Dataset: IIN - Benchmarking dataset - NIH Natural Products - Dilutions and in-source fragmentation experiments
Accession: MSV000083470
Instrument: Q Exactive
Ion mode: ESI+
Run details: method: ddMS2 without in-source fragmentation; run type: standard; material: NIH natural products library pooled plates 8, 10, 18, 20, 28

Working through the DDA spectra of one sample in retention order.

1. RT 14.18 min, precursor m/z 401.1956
242.095 | 10%
258.089 | 8%
269.081 | 4% = C16H13O4+
270.088 | 11% = C16H14O4+•
273.112 | 15% = C16H17O4+
284.102 | 3%
285.076 | 10% = C16H13O5+
286.083 | 4%
299.092 | 5% = C17H15O5+
300.099 | 100% = C17H16O5+•
301.107 | 32% = C17H17O5+
316.094 | 7%
331.118 | 34% = C18H19O6+
339.160 | 3%
340.166 | 6%
354.146 | 3%
370.176 | 16%
371.186 | 8% = C22H27O5+
386.172 | 19% = C22H26O6+•
401.196 | 71% = precursor
Interpretation: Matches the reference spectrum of Schisandrin B. Formula C23H28O6, ion [M+H]+, structure COc1cc2c(c(OC)c1OC)-c1c(cc3c(c1OC)OCO3)CC(C)C(C)C2. Isomers are not excluded. (Phenylpropanoids and polyketides / Tannins)

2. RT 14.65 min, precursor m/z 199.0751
80.878 | 5%
143.085 | 10% = C11H11+
171.044 | 49% = C11H7O2+
171.081 | 13% = C12H11O+
199.075 | 100% = precursor
Interpretation: Ion C13H11O2+, likely [M+H]+ of C13H10O2; structure open.
Ranked candidates: 0.12 c1oc2ccc3occ4c3c2c1CCC4 as [M+H]+ | 0.09 2-Phenyl-3-carbethoxyfuran, CCOC(=O)c1ccoc1-c1ccccc1 as [M+H-H2O]+ | 0.07 1-(4-hydroxynaphthalen-1-yl)prop-2-en-1-one, C=CC(=O)c1ccc(O)c2ccccc12 as [M+H]+ | 0.72 not listed

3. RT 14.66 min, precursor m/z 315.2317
69.070 | 7% = C5H9+
81.070 | 18% = C6H9+
93.070 | 24% = C7H9+
107.085 | 13% = C8H11+
109.101 | 9% = C8H13+
111.044 | 3% = C6H7O2+
123.044 | 11% = C7H7O2+
123.116 | 7% = C9H15+
135.117 | 29% = C10H15+
181.122 | 8% = C11H17O2+
193.122 | 66% = C12H17O2+
207.137 | 6% = C13H19O2+
217.121 | 5% = C14H17O2+
221.153 | 12% = C14H21O2+
231.138 | 9% = C15H19O2+
233.152 | 7%
235.169 | 12% = C15H23O2+
247.168 | 4%
259.169 | 28% = C17H23O2+
273.181 | 3%
297.220 | 3% = C21H29O+
315.230 | 100% = precursor
Interpretation: Ion C21H31O2+, likely [M+H]+ of C21H30O2; structure open.
Ranked candidates for C21H30O2 [M+H]+: 0.21 delta9-Tetrahydrocannabinol, CCCCCc1cc(O)c2c(c1)OC(C)(C)C1CCC(C)=CC21 | 0.19 Cannabidiol, C=C(C)C1CCC(C)=CC1c1c(O)cc(CCCCC)cc1O | 0.04 Isotetrahydrocannabinol, C=C(C)C1CCC2(C)CC1c1c(O)cc(CCCCC)cc1O2 | 0.04 C=C(C)C1CCC=C(C)C1c1c(O)cc(CCCCC)cc1O | 0.04 CC=CC1CCC(C)=CC1c1c(O)cc(CCCCC)cc1O | 0.48 not listed

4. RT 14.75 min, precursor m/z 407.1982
95.086 | 6% = C7H11+
107.085 | 7% = C8H11+
109.101 | 6% = C8H13+
121.101 | 10% = C9H13+
123.117 | 4% = C9H15+
135.117 | 10% = C10H15+
149.132 | 3% = C11H17+
171.021 | 15% = C8H8ClO2+
177.164 | 11% = C13H21+
199.015 | 100% = C9H8ClO3+ (piece *Cc1c(O)c(Cl)c(C)c(C=O)c1O)
211.052 | 3% = C11H12ClO2+
213.031 | 5% = C10H10ClO3+
239.047 | 5% = C12H12ClO3+ (piece *C(C)=CCc1c(O)c(Cl)c(C)c(C=O)c1O)
319.108 | 3% = C18H20ClO3+
361.192 | 4% = C22H30ClO2+
379.203 | 4%
389.187 | 12% = C23H30ClO3+
407.198 | 5% = precursor
Interpretation: Ilicicolin C, C23H31ClO4, [M+H]+, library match (level 2). SMILES CC(=CCc1c(O)c(Cl)c(C)c(C=O)c1O)CCC1(C)C(C)CCC(=O)C1C No standard was run, so an isomer is possible. Belongs to Organic oxygen compounds > Organooxygen compounds.

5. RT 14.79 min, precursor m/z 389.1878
95.085 | 8% = C7H11+
107.085 | 4% = C8H11+
109.101 | 9% = C8H13+
121.101 | 13% = C9H13+
123.117 | 3%
135.117 | 12% = C10H15+
149.132 | 5% = C11H17+
177.164 | 15% = C13H21+
189.164 | 4% = C14H21+
191.180 | 4%
199.015 | 100% = C9H8ClO3+
213.031 | 9% = C10H10ClO3+
389.187 | 12% = precursor
Interpretation: Ion formula C23H30ClO3+; adduct and structure open. Likely class: Prenol lipids.

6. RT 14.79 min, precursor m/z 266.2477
69.070 | 9% = C5H9+
84.081 | 1% = C5H10N+
86.096 | 23% = C5H12N+
112.076 | 24% = C6H10NO+
154.123 | 3% = C9H16NO+
168.138 | 1% = C10H18NO+
182.154 | 2% = C11H20NO+
196.170 | 1%
266.248 | 100% = precursor
Interpretation: Ion formula C17H32NO+; adduct and structure open. Likely class: Piperidines.

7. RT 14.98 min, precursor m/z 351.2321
69.070 | 83% = C5H9+ (piece *CC=C(C)C)
91.054 | 36% = C7H7+ benzyl/tropylium
105.070 | 5% = C8H9+ (piece *CCc1ccccc1)
191.106 | 4% = C12H15O2+
227.107 | 57% = C15H15O2+
239.107 | 37% = C16H15O2+
283.169 | 37% = C19H23O2+
295.169 | 100% = C20H23O2+
351.232 | 40% = precursor
Interpretation: C24H30O2, seen as [M+H]+. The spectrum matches 2,4-bis(3-methylbut-2-enyl)-5-(2-phenylethyl)benzene-1,3-diol, CC(C)=CCc1c(O)cc(CCc2ccccc2)c(CC=C(C)C)c1O (MSI level 2). Class: Phenylpropanoids and polyketides > Stilbenes.

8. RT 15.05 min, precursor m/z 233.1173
57.070 | 1% = C4H9+
58.933 | 1%
69.070 | 1% = C5H9+
79.054 | 2% = C6H7+
91.054 | 4% = C7H7+
93.070 | 2% = C7H9+
105.033 | 5% = C7H5O+
105.070 | 6% = C8H9+
119.049 | 3% = C8H7O+
119.085 | 4% = C9H11+
121.065 | 1% = C8H9O+
129.070 | 2% = C10H9+
133.028 | 11% = C8H5O2+
133.065 | 3% = C9H9O+
142.077 | 2%
147.044 | 11% = C9H7O2+
149.060 | 3% = C9H9O2+
175.112 | 2% = C12H15O+
177.054 | 2% = C10H9O3+
201.045 | 2%
203.106 | 18% = C13H15O2+
233.117 | 100% = precursor
Interpretation: Ion formula C14H17O3+; adduct and structure open.

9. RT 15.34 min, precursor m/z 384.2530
57.070 | 9% = C4H9+
67.055 | 5% = C5H7+
74.097 | 3% = C4H12N+
79.054 | 3%
81.070 | 4% = C6H9+
86.096 | 29% = C5H12N+
95.085 | 3% = C7H11+
123.044 | 6% = C7H7O2+
128.107 | 3% = C7H14NO+
131.049 | 13% = C9H7O+
135.044 | 100% = C8H7O2+
149.059 | 5% = C9H9O2+
161.060 | 12% = C10H9O2+
173.059 | 5% = C11H9O2+
175.075 | 6% = C11H11O2+
187.075 | 8% = C12H11O2+
283.169 | 11% = C19H23O2+
311.164 | 3% = C20H23O3+
384.253 | 30% = precursor
Interpretation: guineensine, C24H33NO3, [M+H]+, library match (level 2). SMILES CC(C)CNC(=O)C=CC=CCCCCCCC=Cc1ccc2c(c1)OCO2 The spectrum does not place double bonds or branches. Belongs to Organoheterocyclic compounds / Benzodioxoles.

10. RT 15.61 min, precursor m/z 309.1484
131.049 | 19% = C9H7O+
137.023 | 28% = C7H5O3+
163.039 | 4% = C9H7O3+
195.080 | 9% = C14H11O+
223.075 | 6% = C15H11O2+
226.063 | 5%
241.086 | 100% = C15H13O3+
Interpretation: Ion formula C20H21O3+; adduct and structure open.

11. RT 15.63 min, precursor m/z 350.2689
55.055 | 7% = C4H7+
67.055 | 10% = C5H7+
69.070 | 25% = C5H9+
81.070 | 18% = C6H9+
83.086 | 17% = C6H11+
86.096 | 100% = C5H12N+
93.070 | 25% = C7H9+
95.085 | 13% = C7H11+
97.101 | 8% = C7H13+
107.085 | 16% = C8H11+
111.044 | 14% = C6H7O2+
112.076 | 86% = C6H10NO+
121.101 | 9% = C9H13+
135.080 | 10% = C9H11O+
135.117 | 7% = C10H15+
168.101 | 11% = C9H14NO2+
177.164 | 7% = C13H21+
196.096 | 8% = C10H14NO3+
219.174 | 14% = C15H23O+
314.248 | 9% = C21H32NO+
332.258 | 40% = C21H34NO2+
350.268 | 34% = precursor
Interpretation: Ion formula C21H36NO3+; adduct and structure open.

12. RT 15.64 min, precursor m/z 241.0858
103.054 | 6% = C8H7+
119.886 | 4%
131.049 | 45% = C9H7O+
137.023 | 57% = C7H5O3+
163.039 | 8% = C9H7O3+
171.081 | 7% = C12H11O+
195.081 | 10% = C14H11O+
214.147 | 4%
223.075 | 7% = C15H11O2+
226.062 | 5%
241.086 | 100% = precursor
Interpretation: Neutral formula C15H12O3 ([M+H]+); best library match 7-Hydroxyflavanone, SMILES O=C1CC(c2ccccc2)Oc2cc(O)ccc21. The spectrum does not separate it from 2',4'-Dihydroxychalcone (O=C(C=Cc1ccccc1)c1ccc(O)cc1O). Belongs to Flavonoids. May be an in-source fragment of 10.

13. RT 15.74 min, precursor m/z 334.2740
55.055 | 6% = C4H7+
67.055 | 12% = C5H7+
69.070 | 51% = C5H9+
81.070 | 9% = C6H9+
84.081 | 20% = C5H10N+
86.096 | 73% = C5H12N+
91.054 | 7% = C7H7+
93.070 | 8% = C7H9+
95.085 | 10% = C7H11+
96.081 | 4% = C6H10N+
107.085 | 5% = C8H11+
109.101 | 4% = C8H13+
112.076 | 100% = C6H10NO+
119.085 | 7% = C9H11+
121.101 | 5% = C9H13+
124.112 | 26% = C8H14N+
133.101 | 5% = C10H13+
140.107 | 6% = C8H14NO+
152.107 | 75% = C9H14NO+
168.102 | 5% = C9H14NO2+
203.179 | 8% = C15H23+
334.274 | 52% = precursor
Interpretation: Ion formula C21H36NO2+; adduct and structure open.

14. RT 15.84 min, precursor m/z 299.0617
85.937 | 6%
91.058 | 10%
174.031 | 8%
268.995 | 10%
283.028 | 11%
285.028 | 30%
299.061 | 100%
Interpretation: No confident match or formula.

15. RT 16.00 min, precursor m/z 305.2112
137.060 | 5% = C8H9O2+
151.039 | 5% = C8H7O3+
161.060 | 16% = C10H9O2+
163.075 | 6% = C10H11O2+
165.054 | 12% = C9H9O3+
175.075 | 10% = C11H11O2+
189.090 | 4% = C12H13O2+
231.138 | 4% = C15H19O2+
249.148 | 100% = C15H21O3+
305.211 | 4% = precursor
Interpretation: Tentative: Flavoglaucin (C19H28O3, [M+H]+), Oc1cc(CC=C(C)C)c(O)c(C=O)c1CCCCCCC, or a close isomer. Alternative with the same formula: CCCC=CCCc1c(O)cc(CCC(C)C)c(O)c1C=O. Class: Lipids and lipid-like molecules > Prenol lipids.

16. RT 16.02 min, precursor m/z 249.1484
55.055 | 5% = C4H7+
69.070 | 8% = C5H9+
105.070 | 8% = C8H9+
109.065 | 8% = C7H9O+
119.085 | 5% = C9H11+
123.044 | 5% = C7H7O2+
129.070 | 9% = C10H9+
133.065 | 27% = C9H9O+
135.081 | 6% = C9H11O+
137.060 | 27% = C8H9O2+
147.080 | 12% = C10H11O+
149.060 | 5% = C9H9O2+
151.039 | 43% = C8H7O3+
161.060 | 96% = C10H9O2+
163.075 | 35% = C10H11O2+
165.054 | 89% = C9H9O3+
174.067 | 11% = C11H10O2+•
175.075 | 61% = C11H11O2+
179.070 | 6% = C10H11O3+
189.090 | 14% = C12H13O2+
231.138 | 16% = C15H19O2+
249.148 | 100% = precursor
Interpretation: Ion formula C15H21O3+; adduct and structure open.

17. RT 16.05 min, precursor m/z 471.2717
81.070 | 9% = C6H9+
83.010 | 12% = C2H4NaO2+
93.070 | 8% = C7H9+
95.086 | 7% = C7H11+
105.070 | 10% = C8H9+
107.085 | 9% = C8H11+
109.101 | 7% = C8H13+
119.086 | 5% = C9H11+
122.048 | 5%
351.228 | 43% = C22H32NaO2+
411.250 | 100% = C24H36NaO4+
471.271 | 75% = precursor
Interpretation: Ion C26H40NaO6+, likely [M+Na]+ of C26H40O6; structure open.

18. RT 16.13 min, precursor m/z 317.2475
67.055 | 4% = C5H7+
69.070 | 6% = C5H9+
81.070 | 6% = C6H9+
83.086 | 4% = C6H11+
95.085 | 6% = C7H11+
97.101 | 5% = C7H13+
123.044 | 100% = C7H7O2+
137.059 | 3%
149.060 | 11% = C9H9O2+
163.075 | 7% = C10H11O2+
193.195 | 3%
317.247 | 28% = precursor
Interpretation: Ion formula C21H33O2+; adduct and structure open.

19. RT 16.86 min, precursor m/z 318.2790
53.039 | 1% = C4H5+
55.055 | 2% = C4H7+
67.054 | 5% = C5H7+
69.070 | 7% = C5H9+
79.054 | 3% = C6H7+
81.034 | 7% = C5H5O+
81.070 | 6% = C6H9+
83.086 | 2% = C6H11+
84.081 | 4% = C5H10N+
86.096 | 15% = C5H12N+
93.070 | 4% = C7H9+
95.049 | 1% = C6H7O+
95.085 | 5% = C7H11+
107.049 | 1% = C7H7O+
107.085 | 2% = C8H11+
109.101 | 3% = C8H13+
112.076 | 15% = C6H10NO+
121.101 | 3% = C9H13+
135.116 | 2% = C10H15+
138.091 | 1% = C8H12NO+
166.123 | 1% = C10H16NO+
318.279 | 100% = precursor
Interpretation: Ion formula C21H36NO+; adduct and structure open. Likely class: Piperidines.

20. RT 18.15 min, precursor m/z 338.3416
55.055 | 35% = C4H7+
57.070 | 65% = C4H9+
67.055 | 27% = C5H7+
69.070 | 89% = C5H9+
71.086 | 49% = C5H11+
81.070 | 50% = C6H9+
83.086 | 96% = C6H11+
85.101 | 23% = C6H13+
95.085 | 50% = C7H11+
97.065 | 29% = C6H9O+
97.101 | 88% = C7H13+
100.076 | 36% = C5H10NO+
107.085 | 24% = C8H11+
109.101 | 41% = C8H13+
111.117 | 25% = C8H15+
114.092 | 31% = C6H12NO+
121.101 | 33% = C9H13+
135.117 | 41% = C10H15+
149.132 | 23% = C11H17+
303.303 | 46%
321.314 | 45%
338.342 | 100% = precursor
Interpretation: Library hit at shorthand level: FA 22:1 amide | C22H43NO | [M+H]+. (fatty acid amide)
